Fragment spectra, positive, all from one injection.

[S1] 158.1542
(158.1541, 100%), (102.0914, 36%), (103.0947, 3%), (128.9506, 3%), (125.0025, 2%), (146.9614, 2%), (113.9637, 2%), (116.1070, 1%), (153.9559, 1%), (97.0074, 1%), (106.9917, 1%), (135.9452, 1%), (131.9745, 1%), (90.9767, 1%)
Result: Ion C9H20NO+, likely [M+H]+ of C9H19NO; structure open. Elutes at 4.0 min.

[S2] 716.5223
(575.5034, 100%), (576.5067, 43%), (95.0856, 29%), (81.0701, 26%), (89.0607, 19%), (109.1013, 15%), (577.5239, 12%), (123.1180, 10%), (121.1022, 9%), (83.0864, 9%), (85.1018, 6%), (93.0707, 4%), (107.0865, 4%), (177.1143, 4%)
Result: phosphatidylethanolamine; PE 34:2; C39H74NO8P; [M+H]+. Only the total of carbons and double bonds is known. Elutes at 4.3 min.

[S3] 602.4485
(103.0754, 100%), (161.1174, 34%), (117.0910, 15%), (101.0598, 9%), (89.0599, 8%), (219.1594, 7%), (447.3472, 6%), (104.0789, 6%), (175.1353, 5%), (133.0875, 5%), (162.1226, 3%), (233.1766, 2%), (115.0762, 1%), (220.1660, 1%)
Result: Ion C29H64NO11+, likely [M+NH4]+ of C29H60O11; structure open. Class: Organooxygen compounds. Elutes at 4.2 min.
Candidates for C29H60O11 [M+NH4]+, with the chance of each: CC(O)COC(C)COC(C)COC(C)COC(C)COC(C)COC(C)COC(C)COC(C)COCCO (in silico) 0.12 | CCOCC(O)COC(C)COC(C)COC(C)COC(C)COC(C)COC(C)COC(C)COC(C)CO 0.05 | CC(CO)OCC(C)OCC(C)OCC(C)OCC(C)OCC(C)OCC(C)OCC(C)OCC(C)OCCO (in silico) 0.04 | none of these 0.79

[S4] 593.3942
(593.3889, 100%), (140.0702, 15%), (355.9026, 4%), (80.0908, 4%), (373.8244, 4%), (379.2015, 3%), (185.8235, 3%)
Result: Not annotated. Elutes at 3.9 min.

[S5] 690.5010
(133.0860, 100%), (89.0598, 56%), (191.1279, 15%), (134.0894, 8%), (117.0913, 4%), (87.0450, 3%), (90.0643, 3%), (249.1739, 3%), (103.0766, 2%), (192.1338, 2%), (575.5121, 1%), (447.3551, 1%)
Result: Ion C33H72NO13+, likely [M+NH4]+ of C33H68O13; structure open. Elutes at 4.2 min.

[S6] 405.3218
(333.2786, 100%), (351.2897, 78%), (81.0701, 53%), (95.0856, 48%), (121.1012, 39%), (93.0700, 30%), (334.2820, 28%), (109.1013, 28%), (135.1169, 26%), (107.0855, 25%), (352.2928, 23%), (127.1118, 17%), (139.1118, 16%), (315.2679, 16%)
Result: Ion C22H45O6+, likely [M+H]+ of C22H44O6; structure open. Class: Fatty Acyls. Elutes at 4.3 min.
Candidates for C22H44O6 [M+H]+, with the chance of each: CCCCCCCC(O)C(O)CCC(O)C(O)CCCCCCCCC(=O)O (in silico) 0.07 | 3,5,10,14,15-pentahydroxy-12,16-dimethylicosan-2-one, CCCCC(C)C(O)C(O)CC(C)CC(O)CCCCC(O)CC(O)C(C)=O 0.07 | 9,10,12,13-tetrahydroxydocosanoic acid, CCCCCCCCCC(O)C(O)CC(O)C(O)CCCCCCCC(=O)O 0.07 | none of these 0.79

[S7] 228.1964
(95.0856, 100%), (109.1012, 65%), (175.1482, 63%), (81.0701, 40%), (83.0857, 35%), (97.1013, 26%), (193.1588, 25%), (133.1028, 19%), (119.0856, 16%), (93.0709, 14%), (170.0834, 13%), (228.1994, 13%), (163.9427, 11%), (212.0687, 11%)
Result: The ion is C13H26NO2+. Elutes at 4.1 min.

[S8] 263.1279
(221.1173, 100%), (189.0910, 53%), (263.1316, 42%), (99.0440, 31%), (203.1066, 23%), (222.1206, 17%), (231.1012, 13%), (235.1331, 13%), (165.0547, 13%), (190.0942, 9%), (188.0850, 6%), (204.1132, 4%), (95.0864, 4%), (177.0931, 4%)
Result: The ion is C15H19O4+. Elutes at 4.3 min.

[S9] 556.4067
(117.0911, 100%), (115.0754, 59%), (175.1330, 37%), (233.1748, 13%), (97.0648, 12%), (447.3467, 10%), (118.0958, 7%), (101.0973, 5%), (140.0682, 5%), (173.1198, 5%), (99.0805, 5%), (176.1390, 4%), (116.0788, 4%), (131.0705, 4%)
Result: Ion C27H58NO10+, likely [M+NH4]+ of C27H54O10; structure open. Elutes at 4.3 min.

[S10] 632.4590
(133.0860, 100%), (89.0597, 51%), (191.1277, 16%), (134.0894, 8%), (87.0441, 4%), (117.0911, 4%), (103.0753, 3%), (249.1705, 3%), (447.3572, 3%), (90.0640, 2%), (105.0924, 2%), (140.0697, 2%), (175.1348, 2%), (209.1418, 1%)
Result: Ion C30H66NO12+, likely [M+NH4]+ of C30H62O12; structure open. Elutes at 3.9 min.
Candidates for C30H62O12 [M+NH4]+, with the chance of each: CC(CO)OCC(C)OCC(C)OCC(C)OCC(C)OCC(C)OCC(C)OCC(C)OCCOCCOCCO (in silico) 0.10 | none of these 0.90

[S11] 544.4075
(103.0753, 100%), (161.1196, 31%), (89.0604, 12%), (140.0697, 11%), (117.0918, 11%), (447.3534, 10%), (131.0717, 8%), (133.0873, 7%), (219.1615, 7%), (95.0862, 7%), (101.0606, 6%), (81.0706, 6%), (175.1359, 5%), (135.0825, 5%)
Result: The ion is C26H58NO10+. Elutes at 3.9 min.

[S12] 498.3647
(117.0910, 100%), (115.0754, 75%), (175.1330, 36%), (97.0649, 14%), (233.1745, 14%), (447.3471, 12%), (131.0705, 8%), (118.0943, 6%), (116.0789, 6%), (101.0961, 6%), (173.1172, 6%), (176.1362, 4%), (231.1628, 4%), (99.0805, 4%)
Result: Ion C24H52NO9+, likely [M+NH4]+ of C24H48O9; structure open. Elutes at 4.0 min.

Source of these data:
Source: Zea mays with Bacillus subtilis
Acquired on: Q-Exactive
Preparation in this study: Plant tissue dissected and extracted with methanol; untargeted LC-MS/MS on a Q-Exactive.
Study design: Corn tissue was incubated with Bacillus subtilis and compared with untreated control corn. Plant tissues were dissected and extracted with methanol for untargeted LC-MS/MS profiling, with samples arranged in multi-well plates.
Treatment: Bacillus subtilis inoculation
Material: corn plant tissue
Extract: methanol
Title: Corn-Bacillus Interaction V
Repository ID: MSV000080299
